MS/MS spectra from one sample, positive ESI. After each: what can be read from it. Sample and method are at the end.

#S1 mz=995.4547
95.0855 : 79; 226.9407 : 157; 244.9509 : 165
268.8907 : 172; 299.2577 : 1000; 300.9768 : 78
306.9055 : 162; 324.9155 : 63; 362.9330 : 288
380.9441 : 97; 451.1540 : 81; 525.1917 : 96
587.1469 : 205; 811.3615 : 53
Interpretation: Not annotated. It comes off at 299 s.

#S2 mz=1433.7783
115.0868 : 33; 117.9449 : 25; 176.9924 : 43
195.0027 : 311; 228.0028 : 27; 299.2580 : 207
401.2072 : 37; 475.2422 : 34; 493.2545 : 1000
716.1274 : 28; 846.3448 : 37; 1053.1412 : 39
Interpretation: Unassigned. It comes off at 299 s.

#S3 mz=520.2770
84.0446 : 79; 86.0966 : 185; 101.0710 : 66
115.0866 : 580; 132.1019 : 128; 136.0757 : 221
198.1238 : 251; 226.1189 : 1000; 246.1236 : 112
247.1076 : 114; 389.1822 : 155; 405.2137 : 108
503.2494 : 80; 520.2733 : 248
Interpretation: C25H38N5O7+; most likely C25H37N5O7 as [M+H]+. No structure assigned. Class: Polypeptides. Confidence 1.00. It comes off at 300 s.
Fragment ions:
- m/z 520.2733 C25H38N5O7+ (precursor)
- m/z 503.2494 C25H35N4O7+ (NH3 lost)
- m/z 405.2137 C20H29N4O5+ (C5H9NO2 lost)
- m/z 389.1822 C19H25N4O5+ (C6H13NO2 lost)
- m/z 247.1076 C13H15N2O3+
- m/z 246.1236 C13H16N3O2+
- m/z 226.1189 C10H16N3O3+
- m/z 198.1238 C9H16N3O2+
- m/z 136.0757 C8H10NO+
- m/z 132.1019 C6H14NO2+
- m/z 115.0866 C5H11N2O+
- m/z 101.0710 C4H9N2O+
- m/z 86.0966 C5H12N+
- m/z 84.0446 C4H6NO+

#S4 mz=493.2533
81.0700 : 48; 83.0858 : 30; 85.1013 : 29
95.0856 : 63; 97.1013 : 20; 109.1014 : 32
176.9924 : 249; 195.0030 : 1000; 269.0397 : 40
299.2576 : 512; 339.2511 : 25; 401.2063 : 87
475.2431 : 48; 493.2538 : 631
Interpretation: Lipid LPG 15:0 (C21H43O9P, [M+Na]+); chains and positions are not fixed. Confidence 0.94. It comes off at 301 s.
Fragment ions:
- m/z 493.2538 C21H43NaO9P+ (precursor)
- m/z 475.2431 C21H41NaO8P+ (H2O lost)
- m/z 401.2063 C18H35NaO6P+ (C3H8O3 lost)
- m/z 299.2576 C18H35O3+ (C3H8NaO6P lost)
- m/z 269.0397 C6H15NaO8P+
- m/z 195.0030 C3H9NaO6P+
- m/z 176.9924 C3H7NaO5P+
- m/z 95.0856 C7H11+
- m/z 81.0700 C6H9+

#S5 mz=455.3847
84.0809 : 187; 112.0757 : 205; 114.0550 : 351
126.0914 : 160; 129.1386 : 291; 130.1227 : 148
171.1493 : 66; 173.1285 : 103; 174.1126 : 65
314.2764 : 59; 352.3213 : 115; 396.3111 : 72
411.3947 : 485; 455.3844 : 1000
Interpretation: Ion formula C26H51N2O4+; adduct and structure open. Confidence 0.99. It comes off at 304 s.
Fragment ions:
- m/z 455.3844 C26H51N2O4+ (precursor)
- m/z 411.3947 C25H51N2O2+ (CO2 lost)
- m/z 396.3111 C23H42NO4+ (C3H9N lost)
- m/z 352.3213 C22H42NO2+ (C4H9NO2 lost)
- m/z 174.1126 C8H16NO3+
- m/z 173.1285 C8H17N2O2+
- m/z 171.1493 C9H19N2O+
- m/z 130.1227 C7H16NO+
- m/z 129.1386 C7H17N2+
- m/z 126.0914 C7H12NO+
- m/z 114.0550 C5H8NO2+
- m/z 112.0757 C6H10NO+
- m/z 84.0809 C5H10N+

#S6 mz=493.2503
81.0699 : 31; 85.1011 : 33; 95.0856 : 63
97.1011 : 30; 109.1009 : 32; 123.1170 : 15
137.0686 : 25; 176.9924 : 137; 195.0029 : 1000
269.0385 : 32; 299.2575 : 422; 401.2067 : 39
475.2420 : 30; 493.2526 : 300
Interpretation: Lipid LPG 15:0 (C21H43O9P, [M+Na]+); chains and positions are not fixed. Confidence 0.94. It comes off at 309 s.
Fragment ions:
- m/z 493.2526 C21H43NaO9P+ (precursor)
- m/z 299.2575 C18H35O3+ (C3H8NaO6P lost)
- m/z 195.0029 C3H9NaO6P+
- m/z 176.9924 C3H7NaO5P+
- m/z 95.0856 C7H11+

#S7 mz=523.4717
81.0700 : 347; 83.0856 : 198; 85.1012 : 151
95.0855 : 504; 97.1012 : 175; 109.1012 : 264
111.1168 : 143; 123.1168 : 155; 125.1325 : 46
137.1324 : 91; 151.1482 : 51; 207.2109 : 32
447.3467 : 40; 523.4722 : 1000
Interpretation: Tentative composition C33H63O4+. Confidence 0.66. It comes off at 310 s.
Fragment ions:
- m/z 523.4722 C33H63O4+ (precursor)
- m/z 207.2109 C15H27+
- m/z 151.1482 C11H19+
- m/z 137.1324 C10H17+
- m/z 125.1325 C9H17+
- m/z 123.1168 C9H15+
- m/z 111.1168 C8H15+
- m/z 109.1012 C8H13+
- m/z 97.1012 C7H13+
- m/z 95.0855 C7H11+
- m/z 85.1012 C6H13+
- m/z 83.0856 C6H11+
- m/z 81.0700 C6H9+

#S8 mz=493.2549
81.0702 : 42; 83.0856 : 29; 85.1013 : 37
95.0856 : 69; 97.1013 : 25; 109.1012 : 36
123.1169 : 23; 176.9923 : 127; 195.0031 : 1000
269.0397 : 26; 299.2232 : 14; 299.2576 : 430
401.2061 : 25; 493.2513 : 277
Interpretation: Lipid LPG 15:0 (C21H43O9P, [M+Na]+); chains and positions are not fixed. Confidence 0.93. It comes off at 313 s.
Fragment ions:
- m/z 493.2513 C21H43NaO9P+ (precursor)
- m/z 299.2576 C18H35O3+ (C3H8NaO6P lost)
- m/z 195.0031 C3H9NaO6P+
- m/z 176.9923 C3H7NaO5P+
- m/z 95.0856 C7H11+
- m/z 81.0702 C6H9+

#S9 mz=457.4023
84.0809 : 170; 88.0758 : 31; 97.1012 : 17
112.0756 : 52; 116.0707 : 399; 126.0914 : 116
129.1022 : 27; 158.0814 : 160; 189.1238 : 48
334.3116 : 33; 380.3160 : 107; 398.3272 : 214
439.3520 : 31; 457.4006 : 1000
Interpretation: Ion formula C26H53N2O4+; adduct and structure open. Confidence 0.99. It comes off at 315 s.
Fragment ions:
- m/z 457.4006 C26H53N2O4+ (precursor)
- m/z 398.3272 C23H44NO4+ (C3H9N lost)
- m/z 380.3160 C23H42NO3+ (C3H11NO lost)
- m/z 189.1238 C8H17N2O3+
- m/z 158.0814 C7H12NO3+
- m/z 129.1022 C6H13N2O+
- m/z 126.0914 C7H12NO+
- m/z 116.0707 C5H10NO2+
- m/z 112.0756 C6H10NO+
- m/z 97.1012 C7H13+
- m/z 88.0758 C4H10NO+
- m/z 84.0809 C5H10N+

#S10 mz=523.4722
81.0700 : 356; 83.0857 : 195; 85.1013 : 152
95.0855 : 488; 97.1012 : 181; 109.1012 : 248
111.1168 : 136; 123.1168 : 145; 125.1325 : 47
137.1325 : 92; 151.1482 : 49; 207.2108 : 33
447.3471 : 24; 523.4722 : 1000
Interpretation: Tentative composition C33H63O4+. Confidence 0.66. It comes off at 315 s.
Fragment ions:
- m/z 523.4722 C33H63O4+ (precursor)
- m/z 207.2108 C15H27+
- m/z 151.1482 C11H19+
- m/z 137.1325 C10H17+
- m/z 125.1325 C9H17+
- m/z 123.1168 C9H15+
- m/z 111.1168 C8H15+
- m/z 109.1012 C8H13+
- m/z 97.1012 C7H13+
- m/z 95.0855 C7H11+
- m/z 85.1013 C6H13+
- m/z 83.0857 C6H11+
- m/z 81.0700 C6H9+

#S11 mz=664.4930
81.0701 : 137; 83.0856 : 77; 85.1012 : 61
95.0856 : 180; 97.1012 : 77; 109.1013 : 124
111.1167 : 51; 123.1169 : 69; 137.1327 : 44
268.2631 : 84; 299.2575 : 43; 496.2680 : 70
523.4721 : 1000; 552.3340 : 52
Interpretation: PE 30:0, C35H70NO8P, [M+H]+; phosphatidylethanolamine by its class-specific fragments. It comes off at 320 s.
Fragment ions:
- m/z 523.4721 C33H63O4+ (C2H8NO4P lost)
- m/z 299.2575 C18H35O3+
- m/z 268.2631 C17H34NO+
- m/z 137.1327 C10H17+
- m/z 123.1169 C9H15+
- m/z 111.1167 C8H15+
- m/z 109.1013 C8H13+
- m/z 97.1012 C7H13+
- m/z 95.0856 C7H11+
- m/z 85.1012 C6H13+
- m/z 83.0856 C6H11+
- m/z 81.0701 C6H9+

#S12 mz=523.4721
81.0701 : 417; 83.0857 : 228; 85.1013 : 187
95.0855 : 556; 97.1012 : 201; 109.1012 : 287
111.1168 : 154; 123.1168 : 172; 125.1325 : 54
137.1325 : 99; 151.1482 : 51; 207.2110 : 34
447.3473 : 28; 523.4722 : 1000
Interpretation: Tentative composition C33H63O4+. Confidence 0.66. It comes off at 321 s.
Fragment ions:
- m/z 523.4722 C33H63O4+ (precursor)
- m/z 207.2110 C15H27+
- m/z 151.1482 C11H19+
- m/z 137.1325 C10H17+
- m/z 125.1325 C9H17+
- m/z 123.1168 C9H15+
- m/z 111.1168 C8H15+
- m/z 109.1012 C8H13+
- m/z 97.1012 C7H13+
- m/z 95.0855 C7H11+
- m/z 85.1013 C6H13+
- m/z 83.0857 C6H11+
- m/z 81.0701 C6H9+

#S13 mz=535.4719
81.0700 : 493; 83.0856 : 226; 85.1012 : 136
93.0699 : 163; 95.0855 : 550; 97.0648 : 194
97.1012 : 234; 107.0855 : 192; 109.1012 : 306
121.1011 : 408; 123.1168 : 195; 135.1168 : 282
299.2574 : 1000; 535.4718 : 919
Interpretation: Ion formula C34H63O4+; adduct and structure open. Class: Glycerolipids. Confidence 0.99. It comes off at 325 s.
Fragment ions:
- m/z 535.4718 C34H63O4+ (precursor)
- m/z 299.2574 C18H35O3+
- m/z 135.1168 C10H15+
- m/z 123.1168 C9H15+
- m/z 121.1011 C9H13+
- m/z 109.1012 C8H13+
- m/z 107.0855 C8H11+
- m/z 97.1012 C7H13+
- m/z 97.0648 C6H9O+
- m/z 95.0855 C7H11+
- m/z 93.0699 C7H9+
- m/z 85.1012 C6H13+
- m/z 83.0856 C6H11+
- m/z 81.0700 C6H9+

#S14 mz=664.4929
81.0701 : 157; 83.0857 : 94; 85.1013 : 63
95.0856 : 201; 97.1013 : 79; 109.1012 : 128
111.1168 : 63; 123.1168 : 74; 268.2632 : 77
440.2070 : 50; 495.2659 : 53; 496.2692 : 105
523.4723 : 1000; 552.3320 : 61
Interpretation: phosphatidylethanolamine; PE 30:0; C35H70NO8P; [M+H]+. It comes off at 327 s.
Fragment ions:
- m/z 523.4723 C33H63O4+ (C2H8NO4P lost)
- m/z 268.2632 C17H34NO+
- m/z 123.1168 C9H15+
- m/z 111.1168 C8H15+
- m/z 109.1012 C8H13+
- m/z 97.1013 C7H13+
- m/z 95.0856 C7H11+
- m/z 85.1013 C6H13+
- m/z 83.0857 C6H11+
- m/z 81.0701 C6H9+

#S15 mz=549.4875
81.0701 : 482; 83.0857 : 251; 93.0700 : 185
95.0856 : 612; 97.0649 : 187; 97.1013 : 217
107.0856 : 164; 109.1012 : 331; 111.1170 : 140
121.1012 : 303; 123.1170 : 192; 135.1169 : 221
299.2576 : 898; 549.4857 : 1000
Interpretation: Ion formula C35H65O4+; adduct and structure open. Class: Glycerolipids. Confidence 1.00. It comes off at 330 s.
Fragment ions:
- m/z 549.4857 C35H65O4+ (precursor)
- m/z 299.2576 C18H35O3+
- m/z 135.1169 C10H15+
- m/z 123.1170 C9H15+
- m/z 121.1012 C9H13+
- m/z 111.1170 C8H15+
- m/z 109.1012 C8H13+
- m/z 107.0856 C8H11+
- m/z 97.1013 C7H13+
- m/z 97.0649 C6H9O+
- m/z 95.0856 C7H11+
- m/z 93.0700 C7H9+
- m/z 83.0857 C6H11+
- m/z 81.0701 C6H9+

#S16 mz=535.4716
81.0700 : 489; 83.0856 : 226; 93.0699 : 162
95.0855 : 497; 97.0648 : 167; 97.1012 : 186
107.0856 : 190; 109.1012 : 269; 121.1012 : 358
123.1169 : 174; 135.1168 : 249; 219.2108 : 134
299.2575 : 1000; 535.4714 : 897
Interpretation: Tentative composition C34H63O4+. It comes off at 331 s.
Fragment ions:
- m/z 535.4714 C34H63O4+ (precursor)
- m/z 299.2575 C18H35O3+
- m/z 219.2108 C16H27+
- m/z 135.1168 C10H15+
- m/z 123.1169 C9H15+
- m/z 121.1012 C9H13+
- m/z 109.1012 C8H13+
- m/z 107.0856 C8H11+
- m/z 97.1012 C7H13+
- m/z 97.0648 C6H9O+
- m/z 95.0855 C7H11+
- m/z 93.0699 C7H9+
- m/z 83.0856 C6H11+
- m/z 81.0700 C6H9+

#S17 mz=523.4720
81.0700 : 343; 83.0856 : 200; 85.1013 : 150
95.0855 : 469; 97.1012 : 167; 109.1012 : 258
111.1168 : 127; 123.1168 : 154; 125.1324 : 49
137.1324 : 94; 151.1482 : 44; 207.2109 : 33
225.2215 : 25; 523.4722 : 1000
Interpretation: Tentative composition C33H63O4+. Confidence 0.66. It comes off at 333 s.
Fragment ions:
- m/z 523.4722 C33H63O4+ (precursor)
- m/z 225.2215 C15H29O+
- m/z 207.2109 C15H27+
- m/z 151.1482 C11H19+
- m/z 137.1324 C10H17+
- m/z 125.1324 C9H17+
- m/z 123.1168 C9H15+
- m/z 111.1168 C8H15+
- m/z 109.1012 C8H13+
- m/z 97.1012 C7H13+
- m/z 95.0855 C7H11+
- m/z 85.1013 C6H13+
- m/z 83.0856 C6H11+
- m/z 81.0700 C6H9+

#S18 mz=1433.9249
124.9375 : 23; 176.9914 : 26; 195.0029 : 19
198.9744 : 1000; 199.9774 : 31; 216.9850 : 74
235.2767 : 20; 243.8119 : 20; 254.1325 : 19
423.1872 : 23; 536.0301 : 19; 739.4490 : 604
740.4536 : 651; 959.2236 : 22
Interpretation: Unknown. It comes off at 335 s.

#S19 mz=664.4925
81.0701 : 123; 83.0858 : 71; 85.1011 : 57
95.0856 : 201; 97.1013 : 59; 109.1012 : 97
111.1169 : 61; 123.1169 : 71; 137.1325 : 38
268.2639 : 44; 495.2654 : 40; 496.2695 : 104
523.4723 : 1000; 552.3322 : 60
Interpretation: PE 30:0, C35H70NO8P, [M+H]+; phosphatidylethanolamine by its class-specific fragments. It comes off at 338 s.
Fragment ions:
- m/z 523.4723 C33H63O4+ (C2H8NO4P lost)
- m/z 268.2639 C17H34NO+
- m/z 123.1169 C9H15+
- m/z 111.1169 C8H15+
- m/z 109.1012 C8H13+
- m/z 97.1013 C7H13+
- m/z 95.0856 C7H11+
- m/z 85.1011 C6H13+
- m/z 83.0858 C6H11+
- m/z 81.0701 C6H9+

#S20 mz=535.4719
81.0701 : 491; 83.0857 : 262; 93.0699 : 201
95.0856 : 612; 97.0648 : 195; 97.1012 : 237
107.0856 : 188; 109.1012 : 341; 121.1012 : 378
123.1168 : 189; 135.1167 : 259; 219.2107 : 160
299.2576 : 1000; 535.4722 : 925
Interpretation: Ion formula C34H63O4+; adduct and structure open. Class: Glycerolipids. Confidence 0.99. It comes off at 338 s.
Fragment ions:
- m/z 535.4722 C34H63O4+ (precursor)
- m/z 299.2576 C18H35O3+
- m/z 219.2107 C16H27+
- m/z 135.1167 C10H15+
- m/z 123.1168 C9H15+
- m/z 121.1012 C9H13+
- m/z 109.1012 C8H13+
- m/z 107.0856 C8H11+
- m/z 97.1012 C7H13+
- m/z 97.0648 C6H9O+
- m/z 95.0856 C7H11+
- m/z 93.0699 C7H9+
- m/z 83.0857 C6H11+
- m/z 81.0701 C6H9+

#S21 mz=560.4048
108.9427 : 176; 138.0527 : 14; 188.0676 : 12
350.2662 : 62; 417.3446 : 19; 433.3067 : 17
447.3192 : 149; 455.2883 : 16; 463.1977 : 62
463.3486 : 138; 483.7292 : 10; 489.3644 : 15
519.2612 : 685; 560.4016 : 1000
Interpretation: No confident match or formula. It comes off at 338 s.

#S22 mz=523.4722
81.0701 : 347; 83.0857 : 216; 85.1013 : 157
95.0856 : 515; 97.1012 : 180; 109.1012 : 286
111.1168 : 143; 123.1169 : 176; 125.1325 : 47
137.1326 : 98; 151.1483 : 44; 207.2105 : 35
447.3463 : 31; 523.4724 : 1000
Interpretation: Tentative composition C33H63O4+. Confidence 0.66. It comes off at 339 s.
Fragment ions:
- m/z 523.4724 C33H63O4+ (precursor)
- m/z 207.2105 C15H27+
- m/z 151.1483 C11H19+
- m/z 137.1326 C10H17+
- m/z 125.1325 C9H17+
- m/z 123.1169 C9H15+
- m/z 111.1168 C8H15+
- m/z 109.1012 C8H13+
- m/z 97.1012 C7H13+
- m/z 95.0856 C7H11+
- m/z 85.1013 C6H13+
- m/z 83.0857 C6H11+
- m/z 81.0701 C6H9+

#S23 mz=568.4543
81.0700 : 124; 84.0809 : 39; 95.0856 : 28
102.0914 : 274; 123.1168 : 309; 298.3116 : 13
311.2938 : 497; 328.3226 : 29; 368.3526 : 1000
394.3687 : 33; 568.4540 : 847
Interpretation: C33H62NO6+; most likely C33H61NO6 as [M+H]+. No structure assigned. Class: Fatty Acyls. Confidence 0.97. It comes off at 344 s.
Fragment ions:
- m/z 568.4540 C33H62NO6+ (precursor)
- m/z 368.3526 C23H46NO2+
- m/z 311.2938 C20H39O2+
- m/z 123.1168 C9H15+
- m/z 102.0914 C5H12NO+
- m/z 81.0700 C6H9+
Candidates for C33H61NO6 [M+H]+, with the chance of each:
- 0.22 CCCCCCCCCCCCCCCCCC(=O)OCCN1C(C)(C)CC(OC(=O)CCC(=O)O)CC1(C)C (in silico)
- 0.78 not listed

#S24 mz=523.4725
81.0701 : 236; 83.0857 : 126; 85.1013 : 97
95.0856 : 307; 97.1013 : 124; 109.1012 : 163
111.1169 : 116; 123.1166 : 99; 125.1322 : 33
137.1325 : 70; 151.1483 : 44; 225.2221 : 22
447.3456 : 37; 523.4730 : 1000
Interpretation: Tentative composition C33H63O4+. Confidence 0.66. It comes off at 356 s.
Fragment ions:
- m/z 523.4730 C33H63O4+ (precursor)
- m/z 225.2221 C15H29O+
- m/z 151.1483 C11H19+
- m/z 137.1325 C10H17+
- m/z 125.1322 C9H17+
- m/z 123.1166 C9H15+
- m/z 111.1169 C8H15+
- m/z 109.1012 C8H13+
- m/z 97.1013 C7H13+
- m/z 95.0856 C7H11+
- m/z 85.1013 C6H13+
- m/z 83.0857 C6H11+
- m/z 81.0701 C6H9+

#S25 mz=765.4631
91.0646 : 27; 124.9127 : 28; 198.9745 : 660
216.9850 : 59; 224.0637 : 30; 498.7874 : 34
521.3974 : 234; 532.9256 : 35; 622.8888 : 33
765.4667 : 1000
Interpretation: No annotation. It comes off at 358 s.

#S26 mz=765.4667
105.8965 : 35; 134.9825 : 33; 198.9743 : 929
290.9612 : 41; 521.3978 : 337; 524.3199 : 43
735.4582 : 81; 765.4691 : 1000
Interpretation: No annotation. It comes off at 360 s.

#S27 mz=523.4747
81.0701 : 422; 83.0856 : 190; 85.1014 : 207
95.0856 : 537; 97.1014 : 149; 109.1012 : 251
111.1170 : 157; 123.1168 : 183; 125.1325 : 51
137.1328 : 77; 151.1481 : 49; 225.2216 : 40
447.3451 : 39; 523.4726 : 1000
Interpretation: Tentative composition C33H63O4+. Confidence 0.66. It comes off at 371 s.
Fragment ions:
- m/z 523.4726 C33H63O4+ (precursor)
- m/z 225.2216 C15H29O+
- m/z 151.1481 C11H19+
- m/z 137.1328 C10H17+
- m/z 125.1325 C9H17+
- m/z 123.1168 C9H15+
- m/z 111.1170 C8H15+
- m/z 109.1012 C8H13+
- m/z 97.1014 C7H13+
- m/z 95.0856 C7H11+
- m/z 85.1014 C6H13+
- m/z 83.0856 C6H11+
- m/z 81.0701 C6H9+

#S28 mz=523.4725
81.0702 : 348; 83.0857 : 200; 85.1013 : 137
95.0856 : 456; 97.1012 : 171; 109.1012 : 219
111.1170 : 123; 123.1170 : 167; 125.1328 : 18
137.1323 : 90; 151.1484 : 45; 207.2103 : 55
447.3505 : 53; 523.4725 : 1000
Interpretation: Tentative composition C33H63O4+. Confidence 0.66. It comes off at 382 s.
Fragment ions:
- m/z 523.4725 C33H63O4+ (precursor)
- m/z 207.2103 C15H27+
- m/z 151.1484 C11H19+
- m/z 137.1323 C10H17+
- m/z 123.1170 C9H15+
- m/z 111.1170 C8H15+
- m/z 109.1012 C8H13+
- m/z 97.1012 C7H13+
- m/z 95.0856 C7H11+
- m/z 85.1013 C6H13+
- m/z 83.0857 C6H11+
- m/z 81.0702 C6H9+

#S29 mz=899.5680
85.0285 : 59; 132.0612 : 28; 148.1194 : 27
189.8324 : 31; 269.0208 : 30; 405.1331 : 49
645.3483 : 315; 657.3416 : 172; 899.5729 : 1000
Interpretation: Unknown. It comes off at 387 s.

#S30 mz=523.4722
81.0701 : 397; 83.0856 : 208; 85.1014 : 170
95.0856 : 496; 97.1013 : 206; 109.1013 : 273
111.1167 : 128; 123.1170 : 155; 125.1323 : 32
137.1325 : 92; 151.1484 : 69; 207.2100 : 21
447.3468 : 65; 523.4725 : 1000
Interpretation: Tentative composition C33H63O4+. Confidence 0.66. It comes off at 387 s.
Fragment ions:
- m/z 523.4725 C33H63O4+ (precursor)
- m/z 207.2100 C15H27+
- m/z 151.1484 C11H19+
- m/z 137.1325 C10H17+
- m/z 125.1323 C9H17+
- m/z 123.1170 C9H15+
- m/z 111.1167 C8H15+
- m/z 109.1013 C8H13+
- m/z 97.1013 C7H13+
- m/z 95.0856 C7H11+
- m/z 85.1014 C6H13+
- m/z 83.0856 C6H11+
- m/z 81.0701 C6H9+

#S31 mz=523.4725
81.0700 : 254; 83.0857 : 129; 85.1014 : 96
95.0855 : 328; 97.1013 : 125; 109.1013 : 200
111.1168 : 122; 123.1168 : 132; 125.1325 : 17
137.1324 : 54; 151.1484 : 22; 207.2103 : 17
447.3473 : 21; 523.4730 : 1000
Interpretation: Tentative composition C33H63O4+. Confidence 0.66. It comes off at 398 s.
Fragment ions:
- m/z 523.4730 C33H63O4+ (precursor)
- m/z 207.2103 C15H27+
- m/z 151.1484 C11H19+
- m/z 137.1324 C10H17+
- m/z 125.1325 C9H17+
- m/z 123.1168 C9H15+
- m/z 111.1168 C8H15+
- m/z 109.1013 C8H13+
- m/z 97.1013 C7H13+
- m/z 95.0855 C7H11+
- m/z 85.1014 C6H13+
- m/z 83.0857 C6H11+
- m/z 81.0700 C6H9+

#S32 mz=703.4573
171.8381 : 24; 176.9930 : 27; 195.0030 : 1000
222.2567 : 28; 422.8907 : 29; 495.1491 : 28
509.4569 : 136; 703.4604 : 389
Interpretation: Unknown. It comes off at 409 s.

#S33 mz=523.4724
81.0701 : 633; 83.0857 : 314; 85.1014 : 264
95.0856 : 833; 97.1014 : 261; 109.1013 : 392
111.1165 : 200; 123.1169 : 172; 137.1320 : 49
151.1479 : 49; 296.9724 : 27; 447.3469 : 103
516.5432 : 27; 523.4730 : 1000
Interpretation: Tentative composition C33H63O4+. Confidence 0.66. It comes off at 450 s.
Fragment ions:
- m/z 523.4730 C33H63O4+ (precursor)
- m/z 151.1479 C11H19+
- m/z 137.1320 C10H17+
- m/z 123.1169 C9H15+
- m/z 111.1165 C8H15+
- m/z 109.1013 C8H13+
- m/z 97.1014 C7H13+
- m/z 95.0856 C7H11+
- m/z 85.1014 C6H13+
- m/z 83.0857 C6H11+
- m/z 81.0701 C6H9+

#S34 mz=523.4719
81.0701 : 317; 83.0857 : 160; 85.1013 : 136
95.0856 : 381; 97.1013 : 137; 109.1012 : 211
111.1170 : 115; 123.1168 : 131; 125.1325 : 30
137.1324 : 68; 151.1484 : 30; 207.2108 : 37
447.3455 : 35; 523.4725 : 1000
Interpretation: Tentative composition C33H63O4+. Confidence 0.66. It comes off at 459 s.
Fragment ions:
- m/z 523.4725 C33H63O4+ (precursor)
- m/z 207.2108 C15H27+
- m/z 151.1484 C11H19+
- m/z 137.1324 C10H17+
- m/z 125.1325 C9H17+
- m/z 123.1168 C9H15+
- m/z 111.1170 C8H15+
- m/z 109.1012 C8H13+
- m/z 97.1013 C7H13+
- m/z 95.0856 C7H11+
- m/z 85.1013 C6H13+
- m/z 83.0857 C6H11+
- m/z 81.0701 C6H9+

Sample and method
Sample origin: Bacillus subtilis
Instrument: Q-Exactive
This injection: genotype: surfactin (srf) knockout
Data set: SystemWide MS course MZmine-GNPS tutorial Test Data
